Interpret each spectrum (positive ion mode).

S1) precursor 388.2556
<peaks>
371.2301 : 6 "C16H35O9+"
177.1122 : 16
133.0862 : 64 "C6H13O3+ (piece *CCOCCOCCO)"
107.0711 : 3
89.0605 : 100 "C4H9O2+ (piece *CCOCCO)"
</peaks>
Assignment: Octaethylene glycol, OCCOCCOCCOCCOCCOCCOCCOCCO; C16H34O9, [M+NH4]+. No standard was run. Likely class: Organooxygen compounds. (p = 0.91). Observed at 1046 s.
Structure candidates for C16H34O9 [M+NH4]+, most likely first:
- Octaethylene glycol, OCCOCCOCCOCCOCCOCCOCCOCCO 0.91
- other 0.09

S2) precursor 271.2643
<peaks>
271.2632 : 100 "precursor"
187.1690 : 2
181.1582 : 1
163.1484 : 2
149.1328 : 5 "C11H17+"
145.1229 : 2
139.1115 : 2
135.1170 : 5 "C10H15+"
131.1068 : 8 "C7H15O2+"
125.0963 : 5 "C8H13O+"
121.1016 : 5 "C9H13+"
117.0915 : 22 "C6H13O2+"
115.0756 : 2
111.1171 : 5 "C8H15+"
111.0809 : 2
109.1016 : 6 "C8H13+"
107.0861 : 4 "C8H11+"
103.0759 : 33 "C5H11O2+"
101.0605 : 2
97.1019 : 16 "C7H13+"
97.0653 : 6 "C6H9O+"
95.0862 : 8 "C7H11+"
93.0704 : 4 "C7H9+"
89.0603 : 6
85.1020 : 14 "C6H13+"
83.0864 : 19 "C6H11+"
83.0499 : 2
81.0707 : 7 "C6H9+"
73.0655 : 4 "C4H9O+"
71.0865 : 29 "C5H11+"
71.0500 : 4 "C4H7O+"
69.0709 : 21 "C5H9+"
67.0551 : 4 "C5H7+"
59.0501 : 5 "C3H7O+"
57.0710 : 49 "C4H9+"
55.0553 : 10 "C4H7+"
</peaks>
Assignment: Ion C17H35O2+, likely [M+H]+ of C17H34O2; structure open. (p = 0.99). Observed at 1049 s.
Structure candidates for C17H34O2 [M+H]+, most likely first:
- Methyl hexadecanoate, CCCCCCCCCCCCCCCC(=O)OC 0.38
- other 0.62

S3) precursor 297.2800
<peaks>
293.8489 : 11
283.0302 : 12
265.2541 : 21 "C18H33O+"
250.9394 : 12
247.2412 : 86
232.9281 : 47
191.1804 : 19
177.1648 : 11
163.1492 : 15 "C12H19+"
149.1329 : 58 "C11H17+"
135.1171 : 61 "C10H15+"
125.0969 : 18 "C8H13O+"
123.1178 : 12 "C9H15+"
121.1015 : 59 "C9H13+"
111.1175 : 42 "C8H15+"
109.1014 : 24 "C8H13+"
107.0865 : 22 "C8H11+"
97.1020 : 82 "C7H13+"
97.0655 : 10 "C6H9O+"
95.0863 : 64 "C7H11+"
93.0706 : 19 "C7H9+"
85.1104 : 10
85.1019 : 20 "C6H13+"
83.0862 : 100 "C6H11+"
81.0708 : 47 "C6H9+"
71.0865 : 43 "C5H11+"
69.0708 : 84 "C5H9+"
67.0553 : 16 "C5H7+"
59.0499 : 11 "C3H7O+"
57.0709 : 70 "C4H9+"
55.0552 : 21 "C4H7+"
</peaks>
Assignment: Composition C19H37O2+; not identified further. Likely class: Fatty Acyls. (p = 1.00). Observed at 1048 s.

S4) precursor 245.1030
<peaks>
245.1022 : 31 "precursor"
221.9037 : 3
203.0916 : 4
143.0705 : 5 "C7H11O3+"
113.0602 : 12 "C6H9O2+"
83.0499 : 100 "C5H7O+"
</peaks>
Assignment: Composition C11H17O6+; not identified further. (p = 0.99). Observed at 1046 s.

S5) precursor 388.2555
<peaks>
371.2275 : 4
177.1123 : 17 "C8H17O4+ (piece *CCOCCOCCOCCO)"
133.0862 : 57 "C6H13O3+ (piece *CCOCCOCCO)"
89.0605 : 100 "C4H9O2+ (piece *CCOCCO)"
</peaks>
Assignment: Octaethylene glycol, OCCOCCOCCOCCOCCOCCOCCOCCO; C16H34O9, [M+NH4]+. No standard was run. Likely class: Organooxygen compounds. (p = 0.91). Observed at 1049 s.
Structure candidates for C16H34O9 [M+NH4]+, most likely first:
- Octaethylene glycol, OCCOCCOCCOCCOCCOCCOCCOCCO 0.91
- other 0.09

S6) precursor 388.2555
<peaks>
371.2277 : 5
177.1123 : 15 "C8H17O4+ (piece *CCOCCOCCOCCO)"
133.0862 : 64 "C6H13O3+ (piece *CCOCCOCCO)"
89.0605 : 100 "C4H9O2+ (piece *CCOCCO)"
</peaks>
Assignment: Octaethylene glycol, OCCOCCOCCOCCOCCOCCOCCOCCO; C16H34O9, [M+NH4]+. No standard was run. (p = 0.91). Observed at 1047 s.
Structure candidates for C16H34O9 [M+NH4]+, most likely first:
- Octaethylene glycol, OCCOCCOCCOCCOCCOCCOCCOCCO 0.91
- other 0.09

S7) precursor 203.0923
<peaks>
203.0915 : 44 "precursor"
143.0703 : 3
113.0602 : 18 "C6H9O2+"
101.0603 : 5 "C5H9O2+"
83.0500 : 100 "C5H7O+"
71.0501 : 5 "C4H7O+"
55.0554 : 8 "C4H7+"
</peaks>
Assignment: Composition C9H15O5+; not identified further. Likely class: Carboxylic acids and derivatives. (p = 1.00). Observed at 1047 s.

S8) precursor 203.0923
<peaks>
203.0916 : 42 "precursor"
161.0806 : 4
143.0706 : 4
113.0602 : 19 "C6H9O2+"
101.0602 : 6 "C5H9O2+"
83.0500 : 100 "C5H7O+"
55.0553 : 8 "C4H7+"
</peaks>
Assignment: Composition C9H15O5+; not identified further. (p = 1.00). Observed at 1048 s.

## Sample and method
Species: Streptomyces coelicolor
Acquired on: Diones UltiMate 3000
Preparation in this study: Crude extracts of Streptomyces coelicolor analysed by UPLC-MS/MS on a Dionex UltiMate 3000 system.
Dataset: Streptomyces data August 2019
Repository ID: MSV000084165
